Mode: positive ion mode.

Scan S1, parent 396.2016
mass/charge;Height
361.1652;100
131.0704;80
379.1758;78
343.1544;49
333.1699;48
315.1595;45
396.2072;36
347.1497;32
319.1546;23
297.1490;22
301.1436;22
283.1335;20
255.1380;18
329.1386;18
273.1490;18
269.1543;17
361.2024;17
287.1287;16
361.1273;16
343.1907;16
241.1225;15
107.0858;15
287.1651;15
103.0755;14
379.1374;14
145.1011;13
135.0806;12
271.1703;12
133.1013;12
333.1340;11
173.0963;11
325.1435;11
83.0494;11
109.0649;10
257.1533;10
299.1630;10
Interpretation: C20H30NO7+; most likely C20H26O7 as [M+NH4]+. No structure assigned. (p = 0.98). Eluted at 6.6 min.
Fragment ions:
  m/z 83.0494 C5H7O+
  m/z 103.0755 C5H11O2+
  m/z 107.0858 C8H11+
  m/z 109.0649 C7H9O+
  m/z 131.0704 C6H11O3+
  m/z 133.1013 C10H13+
  m/z 135.0806 C9H11O+
  m/z 145.1011 C11H13+
  m/z 173.0963 C12H13O+
  m/z 255.1380 C17H19O2+ (C3H11NO5 lost)
  m/z 257.1533 C17H21O2+ (C3H9NO5 lost)
  m/z 269.1543 C18H21O2+ (C2H9NO5 lost)
  m/z 271.1703 C18H23O2+ (C2H7NO5 lost)
  m/z 273.1490 C17H21O3+ (C3H9NO4 lost)
  m/z 283.1335 C18H19O3+ (C2H11NO4 lost)
  m/z 287.1287 C17H19O4+ (C3H11NO3 lost)
  m/z 287.1651 C18H23O3+ (C2H7NO4 lost)
  m/z 297.1490 C19H21O3+ (CH9NO4 lost)
  m/z 301.1436 C18H21O4+ (C2H9NO3 lost)
  m/z 315.1595 C19H23O4+ (CH7NO3 lost)
  m/z 319.1546 C18H23O5+ (C2H7NO2 lost)
  m/z 325.1435 C20H21O4+ (H9NO3 lost)
  m/z 329.1386 C19H21O5+ (CH9NO2 lost)
  m/z 333.1340 C18H21O6+ (C2H9NO lost)
  m/z 333.1699 C19H25O5+ (CH5NO2 lost)
  m/z 343.1544 C20H23O5+ (2 H2O + NH3 lost)
  m/z 347.1497 C19H23O6+ (CH7NO lost)
  m/z 361.1652 C20H25O6+ (H2O + NH3 lost)
  m/z 379.1758 C20H27O7+ (NH3 lost)

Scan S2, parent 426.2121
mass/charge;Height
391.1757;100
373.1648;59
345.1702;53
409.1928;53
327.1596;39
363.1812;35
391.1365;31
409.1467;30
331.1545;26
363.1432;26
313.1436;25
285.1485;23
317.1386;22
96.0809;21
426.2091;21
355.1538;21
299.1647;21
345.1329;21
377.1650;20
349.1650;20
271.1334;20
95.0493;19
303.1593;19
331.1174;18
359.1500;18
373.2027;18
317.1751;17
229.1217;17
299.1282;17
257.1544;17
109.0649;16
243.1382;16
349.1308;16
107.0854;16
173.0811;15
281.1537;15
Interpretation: Composition C21H32NO8+; not identified further. (p = 1.00). Eluted at 6.1 min.
Fragment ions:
  m/z 95.0493 C6H7O+
  m/z 107.0854 C8H11+
  m/z 109.0649 C7H9O+
  m/z 173.0811 C8H13O4+
  m/z 229.1217 C15H17O2+ (C6H15NO6 lost)
  m/z 243.1382 C16H19O2+ (C5H13NO6 lost)
  m/z 257.1544 C17H21O2+ (C4H11NO6 lost)
  m/z 281.1537 C19H21O2+ (C2H11NO6 lost)
  m/z 285.1485 C18H21O3+ (C3H11NO5 lost)
  m/z 299.1282 C18H19O4+ (C3H13NO4 lost)
  m/z 299.1647 C19H23O3+ (C2H9NO5 lost)
  m/z 303.1593 C18H23O4+ (C3H9NO4 lost)
  m/z 313.1436 C19H21O4+ (C2H11NO4 lost)
  m/z 317.1386 C18H21O5+ (C3H11NO3 lost)
  m/z 317.1751 C19H25O4+ (C2H7NO4 lost)
  m/z 327.1596 C20H23O4+ (CH9NO4 lost)
  m/z 331.1174 C18H19O6+ (C3H13NO2 lost)
  m/z 331.1545 C19H23O5+ (C2H9NO3 lost)
  m/z 345.1329 C19H21O6+ (C2H11NO2 lost)
  m/z 345.1702 C20H25O5+ (CH7NO3 lost)
  m/z 349.1650 C19H25O6+ (C2H7NO2 lost)
  m/z 355.1538 C21H23O5+ (H9NO3 lost)
  m/z 359.1500 C20H23O6+ (CH9NO2 lost)
  m/z 363.1432 C19H23O7+ (C2H9NO lost)
  m/z 363.1812 C20H27O6+ (CH5NO2 lost)
  m/z 373.1648 C21H25O6+ (2 H2O + NH3 lost)
  m/z 391.1757 C21H27O7+ (H2O + NH3 lost)
  m/z 426.2091 C21H32NO8+ precursor

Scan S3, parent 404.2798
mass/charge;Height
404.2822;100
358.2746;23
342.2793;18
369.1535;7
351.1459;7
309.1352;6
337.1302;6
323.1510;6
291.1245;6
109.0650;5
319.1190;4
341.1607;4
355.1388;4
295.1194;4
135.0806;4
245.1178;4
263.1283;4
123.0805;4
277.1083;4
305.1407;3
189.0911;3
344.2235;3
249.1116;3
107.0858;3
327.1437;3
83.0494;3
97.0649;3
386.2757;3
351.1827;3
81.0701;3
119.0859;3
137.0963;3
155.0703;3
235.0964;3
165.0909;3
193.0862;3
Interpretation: Composition C24H38NO4+; not identified further. (p = 0.97). Eluted at 6.1 min.
Possible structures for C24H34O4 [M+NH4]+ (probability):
  Medroxyprogesterone acetate, CC(=O)OC1(C(C)=O)CCC2C3CC(C)C4=CC(=O)CCC4(C)C3CCC21C, p=0.19
  other, p=0.81
Fragment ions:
  m/z 81.0701 C6H9+
  m/z 83.0494 C5H7O+
  m/z 97.0649 C6H9O+
  m/z 107.0858 C8H11+
  m/z 109.0650 C7H9O+
  m/z 119.0859 C9H11+
  m/z 123.0805 C8H11O+
  m/z 135.0806 C9H11O+
  m/z 137.0963 C9H13O+
  m/z 155.0703 C8H11O3+
  m/z 165.0909 C10H13O2+
  m/z 189.0911 C12H13O2+
  m/z 193.0862 C11H13O3+
  m/z 235.0964 C13H15O4+ (C11H23N lost)
  m/z 245.1178 C15H17O3+ (C9H21NO lost)
  m/z 249.1116 C14H17O4+ (C10H21N lost)
  m/z 263.1283 C15H19O4+ (C9H19N lost)
  m/z 342.2793 C23H36NO+ (CH2O3 lost)
  m/z 344.2235 C21H30NO3+ (C3H8O lost)
  m/z 358.2746 C23H36NO2+ (CH2O2 lost)
  m/z 404.2822 C24H38NO4+ precursor

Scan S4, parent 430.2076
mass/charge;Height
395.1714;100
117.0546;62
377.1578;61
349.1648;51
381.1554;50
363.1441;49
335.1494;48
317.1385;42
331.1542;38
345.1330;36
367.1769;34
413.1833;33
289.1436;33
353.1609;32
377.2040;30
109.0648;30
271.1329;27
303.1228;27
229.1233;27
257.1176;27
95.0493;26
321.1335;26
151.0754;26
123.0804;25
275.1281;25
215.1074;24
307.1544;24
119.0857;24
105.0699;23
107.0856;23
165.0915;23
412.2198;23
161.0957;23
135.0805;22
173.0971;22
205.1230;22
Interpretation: Composition C20H32NO9+; not identified further. (p = 1.00). Eluted at 6.4 min.
Fragment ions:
  m/z 95.0493 C6H7O+
  m/z 105.0699 C8H9+
  m/z 107.0856 C8H11+
  m/z 109.0648 C7H9O+
  m/z 117.0546 C5H9O3+
  m/z 119.0857 C9H11+
  m/z 123.0804 C8H11O+
  m/z 135.0805 C9H11O+
  m/z 151.0754 C9H11O2+
  m/z 161.0957 C11H13O+
  m/z 165.0915 C10H13O2+
  m/z 173.0971 C12H13O+
  m/z 205.1230 C13H17O2+
  m/z 215.1074 C14H15O2+
  m/z 229.1233 C15H17O2+
  m/z 271.1329 C17H19O3+ (C3H13NO6 lost)
  m/z 289.1436 C17H21O4+ (C3H11NO5 lost)
  m/z 303.1228 C17H19O5+ (C3H13NO4 lost)
  m/z 307.1544 C17H23O5+ (C3H9NO4 lost)
  m/z 317.1385 C18H21O5+ (C2H11NO4 lost)
  m/z 321.1335 C17H21O6+ (C3H11NO3 lost)
  m/z 331.1542 C19H23O5+ (CH9NO4 lost)
  m/z 335.1494 C18H23O6+ (C2H9NO3 lost)
  m/z 345.1330 C19H21O6+ (CH11NO3 lost)
  m/z 349.1648 C19H25O6+ (CH7NO3 lost)
  m/z 353.1609 C18H25O7+ (C2H7NO2 lost)
  m/z 363.1441 C19H23O7+ (CH9NO2 lost)
  m/z 381.1554 C19H25O8+ (CH7NO lost)
  m/z 395.1714 C20H27O8+ (H2O + NH3 lost)

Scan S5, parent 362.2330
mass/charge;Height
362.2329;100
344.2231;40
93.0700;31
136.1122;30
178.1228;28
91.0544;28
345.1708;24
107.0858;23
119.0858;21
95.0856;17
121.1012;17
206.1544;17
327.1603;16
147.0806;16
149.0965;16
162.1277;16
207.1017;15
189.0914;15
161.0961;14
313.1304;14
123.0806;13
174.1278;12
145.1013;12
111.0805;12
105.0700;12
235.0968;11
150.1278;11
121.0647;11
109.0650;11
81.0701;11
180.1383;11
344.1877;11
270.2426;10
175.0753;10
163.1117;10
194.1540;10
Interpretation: Composition C21H32NO4+; not identified further. (p = 0.99). Eluted at 7.0 min.
Fragment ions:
  m/z 81.0701 C6H9+
  m/z 91.0544 C7H7+
  m/z 93.0700 C7H9+
  m/z 95.0856 C7H11+
  m/z 105.0700 C8H9+
  m/z 107.0858 C8H11+
  m/z 109.0650 C7H9O+
  m/z 111.0805 C7H11O+
  m/z 119.0858 C9H11+
  m/z 121.0647 C8H9O+
  m/z 121.1012 C9H13+
  m/z 123.0806 C8H11O+
  m/z 136.1122 C9H14N+
  m/z 145.1013 C11H13+
  m/z 147.0806 C10H11O+
  m/z 149.0965 C10H13O+
  m/z 150.1278 C10H16N+
  m/z 161.0961 C11H13O+
  m/z 162.1277 C11H16N+
  m/z 163.1117 C11H15O+ (C10H17NO3 lost)
  m/z 174.1278 C12H16N+ (C9H16O4 lost)
  m/z 175.0753 C11H11O2+ (C10H21NO2 lost)
  m/z 178.1228 C11H16NO+ (C10H16O3 lost)
  m/z 180.1383 C11H18NO+ (C10H14O3 lost)
  m/z 189.0914 C12H13O2+ (C9H19NO2 lost)
  m/z 194.1540 C12H20NO+ (C9H12O3 lost)
  m/z 206.1544 C13H20NO+ (C8H12O3 lost)
  m/z 207.1017 C12H15O3+ (C9H17NO lost)
  m/z 235.0968 C13H15O4+ (C8H17N lost)
  m/z 344.2231 C21H30NO3+ (H2O lost)
  m/z 362.2329 C21H32NO4+ precursor

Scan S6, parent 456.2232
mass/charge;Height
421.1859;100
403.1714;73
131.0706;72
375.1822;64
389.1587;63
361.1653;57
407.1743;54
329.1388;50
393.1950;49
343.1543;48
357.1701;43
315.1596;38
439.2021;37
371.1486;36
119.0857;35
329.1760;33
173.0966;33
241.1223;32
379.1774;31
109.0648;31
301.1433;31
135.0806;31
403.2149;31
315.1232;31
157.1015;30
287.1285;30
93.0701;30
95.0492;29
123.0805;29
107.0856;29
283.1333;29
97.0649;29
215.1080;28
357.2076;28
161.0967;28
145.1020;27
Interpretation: C22H34NO9+; most likely C22H30O9 as [M+NH4]+. No structure assigned. (p = 0.95). Eluted at 6.7 min.
Fragment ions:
  m/z 93.0701 C7H9+
  m/z 95.0492 C6H7O+
  m/z 97.0649 C6H9O+
  m/z 107.0856 C8H11+
  m/z 109.0648 C7H9O+
  m/z 119.0857 C9H11+
  m/z 123.0805 C8H11O+
  m/z 131.0706 C6H11O3+
  m/z 135.0806 C9H11O+
  m/z 145.1020 C11H13+
  m/z 157.1015 C12H13+
  m/z 161.0967 C11H13O+
  m/z 173.0966 C12H13O+
  m/z 241.1223 C16H17O2+
  m/z 315.1596 C19H23O4+ (C3H11NO5 lost)
  m/z 329.1388 C19H21O5+ (C3H13NO4 lost)
  m/z 329.1760 C20H25O4+ (C2H9NO5 lost)
  m/z 343.1543 C20H23O5+ (C2H11NO4 lost)
  m/z 357.1701 C21H25O5+ (CH9NO4 lost)
  m/z 361.1653 C20H25O6+ (C2H9NO3 lost)
  m/z 371.1486 C21H23O6+ (CH11NO3 lost)
  m/z 389.1587 C21H25O7+ (CH9NO2 lost)
  m/z 421.1859 C22H29O8+ (H2O + NH3 lost)

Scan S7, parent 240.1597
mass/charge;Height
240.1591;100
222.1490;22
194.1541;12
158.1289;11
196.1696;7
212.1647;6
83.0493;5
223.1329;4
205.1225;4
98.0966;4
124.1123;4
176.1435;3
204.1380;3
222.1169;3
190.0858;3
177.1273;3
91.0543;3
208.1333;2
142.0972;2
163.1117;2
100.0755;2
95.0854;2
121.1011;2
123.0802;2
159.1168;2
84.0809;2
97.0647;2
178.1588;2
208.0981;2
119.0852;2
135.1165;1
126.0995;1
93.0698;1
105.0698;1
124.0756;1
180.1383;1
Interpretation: Composition C13H22NO3+; not identified further. (p = 1.00). Eluted at 6.3 min.
Fragment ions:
  m/z 83.0493 C5H7O+ (C8H15NO2 lost)
  m/z 84.0809 C5H10N+ (C8H12O3 lost)
  m/z 91.0543 C7H7+ (C6H15NO3 lost)
  m/z 93.0698 C7H9+ (C6H13NO3 lost)
  m/z 95.0854 C7H11+ (C6H11NO3 lost)
  m/z 97.0647 C6H9O+ (C7H13NO2 lost)
  m/z 98.0966 C6H12N+ (C7H10O3 lost)
  m/z 100.0755 C5H10NO+ (C8H12O2 lost)
  m/z 105.0698 C8H9+ (C5H13NO3 lost)
  m/z 119.0852 C9H11+ (C4H11NO3 lost)
  m/z 121.1011 C9H13+ (C4H9NO3 lost)
  m/z 123.0802 C8H11O+ (C5H11NO2 lost)
  m/z 124.0756 C7H10NO+ (C6H12O2 lost)
  m/z 124.1123 C8H14N+ (C5H8O3 lost)
  m/z 135.1165 C10H15+ (C3H7NO3 lost)
  m/z 159.1168 C12H15+ (CH7NO3 lost)
  m/z 163.1117 C11H15O+ (C2H7NO2 lost)
  m/z 176.1435 C12H18N+ (CH2O2 + H2O lost)
  m/z 177.1273 C12H17O+ (CH5NO2 lost)
  m/z 178.1588 C12H20N+ (CH2O3 lost)
  m/z 180.1383 C11H18NO+ (C2H4O2 lost)
  m/z 194.1541 C12H20NO+ (CH2O2 lost)
  m/z 196.1696 C12H22NO+ (CO2 lost)
  m/z 204.1380 C13H18NO+ (2 H2O lost)
  m/z 205.1225 C13H17O2+ (H2O + NH3 lost)
  m/z 208.1333 C12H18NO2+ (CH4O lost)
  m/z 212.1647 C12H22NO2+ (CO lost)
  m/z 222.1490 C13H20NO2+ (H2O lost)
  m/z 223.1329 C13H19O3+ (NH3 lost)
  m/z 240.1591 C13H22NO3+ precursor

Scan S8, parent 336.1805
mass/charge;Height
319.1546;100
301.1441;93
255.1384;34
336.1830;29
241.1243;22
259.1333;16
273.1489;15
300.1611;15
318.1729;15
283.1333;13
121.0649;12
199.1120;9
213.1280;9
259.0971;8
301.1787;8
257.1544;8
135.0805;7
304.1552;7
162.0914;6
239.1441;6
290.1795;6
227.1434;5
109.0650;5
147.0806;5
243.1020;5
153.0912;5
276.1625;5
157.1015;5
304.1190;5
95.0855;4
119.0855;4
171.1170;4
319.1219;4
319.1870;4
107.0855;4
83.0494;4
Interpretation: Composition C18H26NO5+; not identified further. (p = 1.00). Eluted at 7.0 min.
Fragment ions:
  m/z 95.0855 C7H11+
  m/z 109.0650 C7H9O+
  m/z 119.0855 C9H11+
  m/z 121.0649 C8H9O+
  m/z 135.0805 C9H11O+
  m/z 147.0806 C10H11O+ (C8H15NO4 lost)
  m/z 153.0912 C9H13O2+ (C9H13NO3 lost)
  m/z 157.1015 C12H13+ (C6H13NO5 lost)
  m/z 162.0914 C10H12NO+ (C8H14O4 lost)
  m/z 171.1170 C13H15+ (C5H11NO5 lost)
  m/z 199.1120 C14H15O+ (C4H11NO4 lost)
  m/z 213.1280 C15H17O+ (C3H9NO4 lost)
  m/z 227.1434 C16H19O+ (C2H7NO4 lost)
  m/z 239.1441 C17H19O+ (CH7NO4 lost)
  m/z 243.1020 C15H15O3+ (C3H11NO2 lost)
  m/z 255.1384 C17H19O2+ (CH7NO3 lost)
  m/z 257.1544 C17H21O2+ (CH5NO3 lost)
  m/z 259.0971 C15H15O4+ (C3H11NO lost)
  m/z 259.1333 C16H19O3+ (C2H7NO2 lost)
  m/z 273.1489 C17H21O3+ (CH5NO2 lost)
  m/z 283.1333 C18H19O3+ (2 H2O + NH3 lost)
  m/z 301.1441 C18H21O4+ (H2O + NH3 lost)
  m/z 304.1552 C17H22NO4+ (CH4O lost)
  m/z 319.1546 C18H23O5+ (NH3 lost)
  m/z 336.1830 C18H26NO5+ precursor

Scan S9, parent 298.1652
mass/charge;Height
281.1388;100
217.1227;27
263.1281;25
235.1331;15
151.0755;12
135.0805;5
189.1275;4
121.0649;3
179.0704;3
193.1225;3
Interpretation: C15H24NO5+; most likely C15H20O5 as [M+NH4]+. No structure assigned. (p = 1.00). Eluted at 6.3 min.
Fragment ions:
  m/z 135.0805 C9H11O+ (C6H13NO4 lost)
  m/z 151.0755 C9H11O2+ (C6H13NO3 lost)
  m/z 217.1227 C14H17O2+ (CH7NO3 lost)
  m/z 235.1331 C14H19O3+ (CH5NO2 lost)
  m/z 263.1281 C15H19O4+ (H2O + NH3 lost)
  m/z 281.1388 C15H21O5+ (NH3 lost)

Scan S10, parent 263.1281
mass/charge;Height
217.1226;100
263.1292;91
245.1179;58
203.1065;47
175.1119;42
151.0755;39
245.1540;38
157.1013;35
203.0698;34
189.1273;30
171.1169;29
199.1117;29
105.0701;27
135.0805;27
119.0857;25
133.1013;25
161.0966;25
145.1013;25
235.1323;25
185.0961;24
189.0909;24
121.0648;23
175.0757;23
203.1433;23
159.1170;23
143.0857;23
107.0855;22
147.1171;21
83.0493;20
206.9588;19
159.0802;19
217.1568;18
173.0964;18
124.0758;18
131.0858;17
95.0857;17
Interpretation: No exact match. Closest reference: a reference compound, CC(C(=O)O)=C1CCC2(C)CCC(=O)C(C)C2C1=O ([M+H]+ 265.1434), shifted by -2.0157 (-H2). So [M+H]+ of C15H18O4. The formula is firmer than the structure. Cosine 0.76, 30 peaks. Possibly an in-source product of S9. Eluted at 6.3 min.
Fragment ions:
  m/z 83.0493 C5H7O+ (C10H12O3 lost)
  m/z 95.0857 C7H11+ (C8H8O4 lost)
  m/z 105.0701 C8H9+ (C7H10O4 lost)
  m/z 107.0855 C8H11+ (C7H8O4 lost)
  m/z 119.0857 C9H11+ (C6H8O4 lost)
  m/z 121.0648 C8H9O+ (C7H10O3 lost)
  m/z 131.0858 C10H11+ (C5H8O4 lost)
  m/z 133.1013 C10H13+ (C5H6O4 lost)
  m/z 135.0805 C9H11O+ (C6H8O3 lost)
  m/z 143.0857 C11H11+ (C4H8O4 lost)
  m/z 145.1013 C11H13+ (C4H6O4 lost)
  m/z 147.1171 C11H15+ (C4H4O4 lost)
  m/z 151.0755 C9H11O2+ (C6H8O2 lost)
  m/z 157.1013 C12H13+ (C3H6O4 lost)
  m/z 159.0802 C11H11O+ (C4H8O3 lost)
  m/z 159.1170 C12H15+ (C3H4O4 lost)
  m/z 161.0966 C11H13O+ (C4H6O3 lost)
  m/z 171.1169 C13H15+ (C2H4O4 lost)
  m/z 173.0964 C12H13O+ (C3H6O3 lost)
  m/z 175.0757 C11H11O2+ (C4H8O2 lost)
  m/z 175.1119 C12H15O+ (C3H4O3 lost)
  m/z 189.0909 C12H13O2+ (C3H6O2 lost)
  m/z 189.1273 C13H17O+ (C2H2O3 lost)
  m/z 199.1117 C14H15O+ (CH2O2 + H2O lost)
  m/z 203.1065 C13H15O2+ (C2H4O2 lost)
  m/z 217.1226 C14H17O2+ (CH2O2 lost)
  m/z 235.1323 C14H19O3+ (CO lost)
  m/z 245.1179 C15H17O3+ (H2O lost)
  m/z 263.1292 C15H19O4+ precursor

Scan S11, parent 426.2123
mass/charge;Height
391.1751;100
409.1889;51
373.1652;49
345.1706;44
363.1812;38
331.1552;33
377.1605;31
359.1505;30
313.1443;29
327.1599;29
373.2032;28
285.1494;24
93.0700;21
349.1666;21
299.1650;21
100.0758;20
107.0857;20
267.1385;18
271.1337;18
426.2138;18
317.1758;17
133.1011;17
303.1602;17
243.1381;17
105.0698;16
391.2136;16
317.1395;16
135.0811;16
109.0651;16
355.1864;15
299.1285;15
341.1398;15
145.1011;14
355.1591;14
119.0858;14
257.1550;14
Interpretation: Composition C21H32NO8+; not identified further. (p = 1.00). Eluted at 6.7 min.
Fragment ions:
  m/z 93.0700 C7H9+
  m/z 105.0698 C8H9+
  m/z 107.0857 C8H11+
  m/z 109.0651 C7H9O+
  m/z 119.0858 C9H11+
  m/z 133.1011 C10H13+
  m/z 135.0811 C9H11O+
  m/z 145.1011 C11H13+
  m/z 243.1381 C16H19O2+ (C5H13NO6 lost)
  m/z 267.1385 C18H19O2+ (C3H13NO6 lost)
  m/z 285.1494 C18H21O3+ (C3H11NO5 lost)
  m/z 299.1285 C18H19O4+ (C3H13NO4 lost)
  m/z 299.1650 C19H23O3+ (C2H9NO5 lost)
  m/z 303.1602 C18H23O4+ (C3H9NO4 lost)
  m/z 313.1443 C19H21O4+ (C2H11NO4 lost)
  m/z 317.1395 C18H21O5+ (C3H11NO3 lost)
  m/z 317.1758 C19H25O4+ (C2H7NO4 lost)
  m/z 327.1599 C20H23O4+ (CH9NO4 lost)
  m/z 331.1552 C19H23O5+ (C2H9NO3 lost)
  m/z 341.1398 C20H21O5+ (CH11NO3 lost)
  m/z 345.1706 C20H25O5+ (CH7NO3 lost)
  m/z 359.1505 C20H23O6+ (CH9NO2 lost)
  m/z 363.1812 C20H27O6+ (CH5NO2 lost)
  m/z 373.1652 C21H25O6+ (2 H2O + NH3 lost)
  m/z 377.1605 C20H25O7+ (CH7NO lost)
  m/z 391.1751 C21H27O7+ (H2O + NH3 lost)
  m/z 426.2138 C21H32NO8+ precursor

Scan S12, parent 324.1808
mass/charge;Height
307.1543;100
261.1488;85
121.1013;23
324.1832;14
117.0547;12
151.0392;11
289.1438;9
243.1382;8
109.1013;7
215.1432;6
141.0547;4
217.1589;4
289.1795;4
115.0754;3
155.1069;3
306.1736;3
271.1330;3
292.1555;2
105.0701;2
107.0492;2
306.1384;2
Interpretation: Composition C17H26NO5+; not identified further. (p = 1.00). Eluted at 6.9 min.
Fragment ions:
  m/z 109.1013 C8H13+
  m/z 117.0547 C5H9O3+
  m/z 121.1013 C9H13+
  m/z 141.0547 C7H9O3+ (C10H17NO2 lost)
  m/z 151.0392 C8H7O3+ (C9H19NO2 lost)
  m/z 215.1432 C15H19O+ (C2H7NO4 lost)
  m/z 243.1382 C16H19O2+ (CH7NO3 lost)
  m/z 261.1488 C16H21O3+ (CH5NO2 lost)
  m/z 289.1438 C17H21O4+ (H2O + NH3 lost)
  m/z 307.1543 C17H23O5+ (NH3 lost)
  m/z 324.1832 C17H26NO5+ precursor

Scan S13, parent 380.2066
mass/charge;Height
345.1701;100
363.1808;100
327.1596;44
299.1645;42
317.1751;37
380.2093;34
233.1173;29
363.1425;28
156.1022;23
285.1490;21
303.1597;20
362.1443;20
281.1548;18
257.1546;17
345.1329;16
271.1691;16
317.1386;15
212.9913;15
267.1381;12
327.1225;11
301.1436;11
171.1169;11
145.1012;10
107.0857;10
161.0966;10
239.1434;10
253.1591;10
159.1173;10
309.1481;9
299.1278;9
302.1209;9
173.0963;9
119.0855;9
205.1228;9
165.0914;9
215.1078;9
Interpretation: Composition C20H30NO6+; not identified further. (p = 1.00). Eluted at 6.8 min.
Fragment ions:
  m/z 107.0857 C8H11+
  m/z 119.0855 C9H11+
  m/z 145.1012 C11H13+
  m/z 156.1022 C8H14NO2+
  m/z 159.1173 C12H15+
  m/z 161.0966 C11H13O+
  m/z 165.0914 C10H13O2+
  m/z 171.1169 C13H15+
  m/z 173.0963 C12H13O+
  m/z 205.1228 C13H17O2+ (C7H13NO4 lost)
  m/z 215.1078 C14H15O2+ (C6H15NO4 lost)
  m/z 233.1173 C14H17O3+ (C6H13NO3 lost)
  m/z 239.1434 C17H19O+ (C3H11NO5 lost)
  m/z 253.1591 C18H21O+ (C2H9NO5 lost)
  m/z 257.1546 C17H21O2+ (C3H9NO4 lost)
  m/z 267.1381 C18H19O2+ (C2H11NO4 lost)
  m/z 271.1691 C18H23O2+ (C2H7NO4 lost)
  m/z 281.1548 C19H21O2+ (CH9NO4 lost)
  m/z 285.1490 C18H21O3+ (C2H9NO3 lost)
  m/z 299.1278 C18H19O4+ (C2H11NO2 lost)
  m/z 299.1645 C19H23O3+ (CH7NO3 lost)
  m/z 301.1436 C18H21O4+ (C2H9NO2 lost)
  m/z 303.1597 C18H23O4+ (C2H7NO2 lost)
  m/z 309.1481 C20H21O3+ (H9NO3 lost)
  m/z 317.1386 C18H21O5+ (C2H9NO lost)
  m/z 317.1751 C19H25O4+ (CH5NO2 lost)
  m/z 327.1596 C20H23O4+ (2 H2O + NH3 lost)
  m/z 345.1701 C20H25O5+ (H2O + NH3 lost)
  m/z 363.1808 C20H27O6+ (NH3 lost)
  m/z 380.2093 C20H30NO6+ precursor

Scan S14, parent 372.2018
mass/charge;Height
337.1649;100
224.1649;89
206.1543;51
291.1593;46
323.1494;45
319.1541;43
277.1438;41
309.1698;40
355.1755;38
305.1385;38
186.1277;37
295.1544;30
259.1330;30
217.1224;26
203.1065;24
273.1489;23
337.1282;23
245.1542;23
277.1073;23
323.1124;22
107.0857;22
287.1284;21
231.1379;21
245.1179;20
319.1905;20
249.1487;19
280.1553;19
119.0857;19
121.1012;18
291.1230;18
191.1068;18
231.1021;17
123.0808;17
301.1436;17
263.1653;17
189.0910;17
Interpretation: Composition C18H30NO7+; not identified further. (p = 0.99). Eluted at 6.9 min.
Fragment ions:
  m/z 107.0857 C8H11+
  m/z 119.0857 C9H11+
  m/z 121.1012 C9H13+
  m/z 123.0808 C8H11O+
  m/z 186.1277 C13H16N+ (C5H14O7 lost)
  m/z 189.0910 C12H13O2+ (C6H17NO5 lost)
  m/z 191.1068 C12H15O2+ (C6H15NO5 lost)
  m/z 203.1065 C13H15O2+ (C5H15NO5 lost)
  m/z 206.1543 C13H20NO+ (C5H10O6 lost)
  m/z 224.1649 C13H22NO2+ (C5H8O5 lost)
  m/z 231.1379 C15H19O2+ (C3H11NO5 lost)
  m/z 245.1179 C15H17O3+ (C3H13NO4 lost)
  m/z 245.1542 C16H21O2+ (C2H9NO5 lost)
  m/z 249.1487 C15H21O3+ (C3H9NO4 lost)
  m/z 259.1330 C16H19O3+ (C2H11NO4 lost)
  m/z 263.1653 C16H23O3+ (C2H7NO4 lost)
  m/z 273.1489 C17H21O3+ (CH9NO4 lost)
  m/z 277.1073 C15H17O5+ (C3H13NO2 lost)
  m/z 277.1438 C16H21O4+ (C2H9NO3 lost)
  m/z 280.1553 C15H22NO4+ (C3H8O3 lost)
  m/z 287.1284 C17H19O4+ (CH11NO3 lost)
  m/z 291.1230 C16H19O5+ (C2H11NO2 lost)
  m/z 291.1593 C17H23O4+ (CH7NO3 lost)
  m/z 295.1544 C16H23O5+ (C2H7NO2 lost)
  m/z 301.1436 C18H21O4+ (H9NO3 lost)
  m/z 305.1385 C17H21O5+ (CH9NO2 lost)
  m/z 309.1698 C17H25O5+ (CH5NO2 lost)
  m/z 319.1541 C18H23O5+ (2 H2O + NH3 lost)
  m/z 323.1494 C17H23O6+ (CH7NO lost)
  m/z 337.1649 C18H25O6+ (H2O + NH3 lost)
  m/z 355.1755 C18H27O7+ (NH3 lost)

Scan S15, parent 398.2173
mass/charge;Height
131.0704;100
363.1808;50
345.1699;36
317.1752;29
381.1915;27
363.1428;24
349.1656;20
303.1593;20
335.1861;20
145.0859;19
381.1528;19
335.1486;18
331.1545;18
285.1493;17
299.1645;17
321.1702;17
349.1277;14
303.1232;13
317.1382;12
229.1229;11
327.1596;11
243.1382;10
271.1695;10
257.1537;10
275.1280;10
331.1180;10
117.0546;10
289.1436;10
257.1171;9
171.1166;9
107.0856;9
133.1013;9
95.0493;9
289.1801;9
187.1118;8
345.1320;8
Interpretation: C20H32NO7+; most likely C20H28O7 as [M+NH4]+. No structure assigned. (p = 0.95). Eluted at 7.0 min.
Fragment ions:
  m/z 95.0493 C6H7O+
  m/z 107.0856 C8H11+
  m/z 117.0546 C5H9O3+
  m/z 131.0704 C6H11O3+
  m/z 133.1013 C10H13+
  m/z 145.0859 C7H13O3+
  m/z 171.1166 C13H15+
  m/z 187.1118 C13H15O+
  m/z 257.1537 C17H21O2+ (C3H11NO5 lost)
  m/z 271.1695 C18H23O2+ (C2H9NO5 lost)
  m/z 285.1493 C18H21O3+ (C2H11NO4 lost)
  m/z 289.1436 C17H21O4+ (C3H11NO3 lost)
  m/z 289.1801 C18H25O3+ (C2H7NO4 lost)
  m/z 299.1645 C19H23O3+ (CH9NO4 lost)
  m/z 303.1232 C17H19O5+ (C3H13NO2 lost)
  m/z 303.1593 C18H23O4+ (C2H9NO3 lost)
  m/z 317.1382 C18H21O5+ (C2H11NO2 lost)
  m/z 317.1752 C19H25O4+ (CH7NO3 lost)
  m/z 321.1702 C18H25O5+ (C2H7NO2 lost)
  m/z 327.1596 C20H23O4+ (H9NO3 lost)
  m/z 331.1545 C19H23O5+ (CH9NO2 lost)
  m/z 335.1486 C18H23O6+ (C2H9NO lost)
  m/z 335.1861 C19H27O5+ (CH5NO2 lost)
  m/z 345.1699 C20H25O5+ (2 H2O + NH3 lost)
  m/z 349.1656 C19H25O6+ (CH7NO lost)
  m/z 363.1808 C20H27O6+ (H2O + NH3 lost)
  m/z 381.1915 C20H29O7+ (NH3 lost)

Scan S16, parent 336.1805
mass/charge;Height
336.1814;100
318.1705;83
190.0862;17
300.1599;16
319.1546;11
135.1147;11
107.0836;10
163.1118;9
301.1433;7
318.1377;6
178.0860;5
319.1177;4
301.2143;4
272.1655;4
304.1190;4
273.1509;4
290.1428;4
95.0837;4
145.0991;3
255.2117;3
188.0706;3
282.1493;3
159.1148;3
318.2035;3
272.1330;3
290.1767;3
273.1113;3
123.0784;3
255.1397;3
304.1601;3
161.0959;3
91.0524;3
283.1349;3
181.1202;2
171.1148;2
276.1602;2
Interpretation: Composition C18H26NO5+; not identified further. (p = 1.00). Eluted at 5.9 min.
Fragment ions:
  m/z 163.1118 C11H15O+ (C7H11NO4 lost)
  m/z 178.0860 C10H12NO2+ (C8H14O3 lost)
  m/z 190.0862 C11H12NO2+ (C7H14O3 lost)
  m/z 272.1655 C17H22NO2+ (CH2O2 + H2O lost)
  m/z 300.1599 C18H22NO3+ (2 H2O lost)
  m/z 301.1433 C18H21O4+ (H2O + NH3 lost)
  m/z 318.1705 C18H24NO4+ (H2O lost)
  m/z 319.1546 C18H23O5+ (NH3 lost)
  m/z 336.1814 C18H26NO5+ precursor

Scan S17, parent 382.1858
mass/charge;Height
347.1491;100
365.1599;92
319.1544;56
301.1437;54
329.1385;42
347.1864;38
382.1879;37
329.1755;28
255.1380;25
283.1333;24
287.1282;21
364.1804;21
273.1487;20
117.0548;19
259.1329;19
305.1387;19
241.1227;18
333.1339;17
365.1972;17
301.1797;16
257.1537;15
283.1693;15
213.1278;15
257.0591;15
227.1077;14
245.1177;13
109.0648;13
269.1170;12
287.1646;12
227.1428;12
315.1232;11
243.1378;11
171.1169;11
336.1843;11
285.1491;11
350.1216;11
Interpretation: C19H28NO7+; most likely C19H24O7 as [M+NH4]+. No structure assigned. (p = 0.96). Eluted at 6.0 min.
Fragment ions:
  m/z 109.0648 C7H9O+
  m/z 117.0548 C5H9O3+
  m/z 171.1169 C13H15+
  m/z 213.1278 C15H17O+ (C4H11NO6 lost)
  m/z 227.1428 C16H19O+ (C3H9NO6 lost)
  m/z 241.1227 C16H17O2+ (C3H11NO5 lost)
  m/z 243.1378 C16H19O2+ (C3H9NO5 lost)
  m/z 245.1177 C15H17O3+ (C4H11NO4 lost)
  m/z 255.1380 C17H19O2+ (C2H9NO5 lost)
  m/z 257.1537 C17H21O2+ (C2H7NO5 lost)
  m/z 259.1329 C16H19O3+ (C3H9NO4 lost)
  m/z 269.1170 C17H17O3+ (C2H11NO4 lost)
  m/z 273.1487 C17H21O3+ (C2H7NO4 lost)
  m/z 283.1333 C18H19O3+ (CH9NO4 lost)
  m/z 285.1491 C18H21O3+ (CH7NO4 lost)
  m/z 287.1282 C17H19O4+ (C2H9NO3 lost)
  m/z 287.1646 C18H23O3+ (CH5NO4 lost)
  m/z 301.1437 C18H21O4+ (CH7NO3 lost)
  m/z 305.1387 C17H21O5+ (C2H7NO2 lost)
  m/z 315.1232 C18H19O5+ (CH9NO2 lost)
  m/z 319.1544 C18H23O5+ (CH5NO2 lost)
  m/z 329.1385 C19H21O5+ (2 H2O + NH3 lost)
  m/z 333.1339 C18H21O6+ (CH7NO lost)
  m/z 347.1491 C19H23O6+ (H2O + NH3 lost)
  m/z 365.1599 C19H25O7+ (NH3 lost)
  m/z 382.1879 C19H28NO7+ precursor

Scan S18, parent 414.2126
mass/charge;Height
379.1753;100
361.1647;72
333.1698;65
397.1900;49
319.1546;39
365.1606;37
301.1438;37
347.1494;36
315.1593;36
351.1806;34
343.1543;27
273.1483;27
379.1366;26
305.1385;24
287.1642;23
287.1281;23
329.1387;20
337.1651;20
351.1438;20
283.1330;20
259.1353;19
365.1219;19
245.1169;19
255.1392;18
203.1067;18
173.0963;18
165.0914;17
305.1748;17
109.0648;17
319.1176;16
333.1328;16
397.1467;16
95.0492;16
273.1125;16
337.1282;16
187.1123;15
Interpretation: C20H32NO8+; most likely C20H28O8 as [M+NH4]+. No structure assigned. (p = 0.96). Eluted at 6.5 min.
Fragment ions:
  m/z 95.0492 C6H7O+
  m/z 109.0648 C7H9O+
  m/z 165.0914 C10H13O2+
  m/z 173.0963 C12H13O+
  m/z 187.1123 C13H15O+
  m/z 203.1067 C13H15O2+
  m/z 255.1392 C17H19O2+ (C3H13NO6 lost)
  m/z 273.1483 C17H21O3+ (C3H11NO5 lost)
  m/z 283.1330 C18H19O3+ (C2H13NO5 lost)
  m/z 287.1281 C17H19O4+ (C3H13NO4 lost)
  m/z 287.1642 C18H23O3+ (C2H9NO5 lost)
  m/z 301.1438 C18H21O4+ (C2H11NO4 lost)
  m/z 305.1385 C17H21O5+ (C3H11NO3 lost)
  m/z 305.1748 C18H25O4+ (C2H7NO4 lost)
  m/z 315.1593 C19H23O4+ (CH9NO4 lost)
  m/z 319.1176 C17H19O6+ (C3H13NO2 lost)
  m/z 319.1546 C18H23O5+ (C2H9NO3 lost)
  m/z 329.1387 C19H21O5+ (CH11NO3 lost)
  m/z 333.1328 C18H21O6+ (C2H11NO2 lost)
  m/z 333.1698 C19H25O5+ (CH7NO3 lost)
  m/z 337.1282 C17H21O7+ (C3H11NO lost)
  m/z 337.1651 C18H25O6+ (C2H7NO2 lost)
  m/z 343.1543 C20H23O5+ (H9NO3 lost)
  m/z 347.1494 C19H23O6+ (CH9NO2 lost)
  m/z 351.1438 C18H23O7+ (C2H9NO lost)
  m/z 351.1806 C19H27O6+ (CH5NO2 lost)
  m/z 361.1647 C20H25O6+ (2 H2O + NH3 lost)
  m/z 365.1606 C19H25O7+ (CH7NO lost)
  m/z 379.1753 C20H27O7+ (H2O + NH3 lost)

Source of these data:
Source given for the study: environmental samples
Acquired on: Q Exactive
Study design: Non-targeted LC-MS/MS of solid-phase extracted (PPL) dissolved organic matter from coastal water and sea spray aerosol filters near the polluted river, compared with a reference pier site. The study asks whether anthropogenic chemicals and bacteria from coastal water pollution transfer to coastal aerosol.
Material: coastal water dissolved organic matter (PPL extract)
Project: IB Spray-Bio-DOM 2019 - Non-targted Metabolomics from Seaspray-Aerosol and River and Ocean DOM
